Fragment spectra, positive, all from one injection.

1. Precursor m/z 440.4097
54.019 5
56.025 4
57.070 5 C4H9+
62.060 30 C2H8NO+
65.977 5
85.065 8 C5H9O+
102.091 24 C5H12NO+
112.148 5
158.963 5
187.799 5
283.263 51 C18H35O2+
300.291 9 C18H38NO2+
340.321 84 C21H42NO2+
440.410 100 C27H54NO3+ precursor
Interpretation: Ion C27H54NO3+, likely [M+H]+ of C27H53NO3; structure open. Likely class: Fatty Acyls. (p = 0.96). It comes off at 421 s.
Ranked candidates for C27H53NO3 [M+H]+: 20% CCCCCCCCCCCCCCCC(=O)OCCN1C(C)(C)CC(O)CC1(C)C (in silico) | 80% not listed

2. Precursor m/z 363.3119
57.070 29 C4H9+
69.070 2 C5H9+
71.086 28 C5H11+
73.065 3 C4H9O+
85.101 18 C6H13+
89.060 100
107.070 4 C4H11O3+
133.086 27
187.173 2
195.123 16 C8H19O5+
287.228 2
Interpretation: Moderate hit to 3,6,9,12-Tetraoxatetracosan-1-ol, CCCCCCCCCCCCOCCOCCOCCOCCO; C20H42O5 as [M+H]+. The formula is firmer than the structure. Chain, branch and double-bond positions are not determined. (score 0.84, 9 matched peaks). It comes off at 429 s.

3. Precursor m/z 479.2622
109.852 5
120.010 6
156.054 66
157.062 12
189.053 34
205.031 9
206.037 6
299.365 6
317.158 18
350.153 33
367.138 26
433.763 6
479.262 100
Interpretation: No annotation. It comes off at 430 s.

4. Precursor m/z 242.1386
84.044 7 C4H6NO+
93.894 5
95.086 11 C7H11+
109.101 20 C8H13+
136.112 43 C9H14N+
137.096 41 C9H13O+
154.123 6 C9H16NO+ loss of C3H4O3
155.107 70 C9H15O2+ loss of C3H5NO2
164.107 5 C10H14NO+ loss of C2H6O3
182.118 31 C10H16NO2+ loss of C2H4O2
200.128 100 C10H18NO3+ loss of C2H2O
Interpretation: The ion is C12H20NO4+. (p = 0.99). It comes off at 436 s.

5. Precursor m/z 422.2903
57.070 11 C4H9+
71.086 23 C5H11+
89.060 31
191.106 6 C12H15O2+
208.133 10 C12H18NO2+
209.117 7 C12H17O3+
250.144 100 C14H20NO3+
310.167 6
422.290 84 C24H40NO5+ precursor
Interpretation: Best ion formula, uncertain: C24H40NO5+. (p = 0.51). It comes off at 439 s.

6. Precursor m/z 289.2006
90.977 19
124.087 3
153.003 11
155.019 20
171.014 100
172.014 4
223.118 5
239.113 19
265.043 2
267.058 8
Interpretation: No confident match or formula. It comes off at 443 s.

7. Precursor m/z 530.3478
57.070 4
85.065 6 C5H9O+
91.054 5 C7H7+
96.958 3
111.080 4 C7H11O+
127.075 5 C7H11O2+
133.101 100 C10H13+
149.096 22 C10H13O+
153.092 5 C9H13O2+
171.102 19 C9H15O3+
189.112 17 C9H17O4+
459.473 4
Interpretation: The ion is C31H48NO6+. Likely class: Benzene and substituted derivatives. (p = 0.97). It comes off at 446 s.

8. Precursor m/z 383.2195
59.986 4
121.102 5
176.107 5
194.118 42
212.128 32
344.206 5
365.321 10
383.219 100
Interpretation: No confident match or formula. It comes off at 447 s.

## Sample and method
Mass spectrometer: Q Exactive
This injection: material: cholic acid; method: C18 reverse phase, positive ESI, Q Exactive; run type: standard
Title: ONR Primary Bile acids
MassIVE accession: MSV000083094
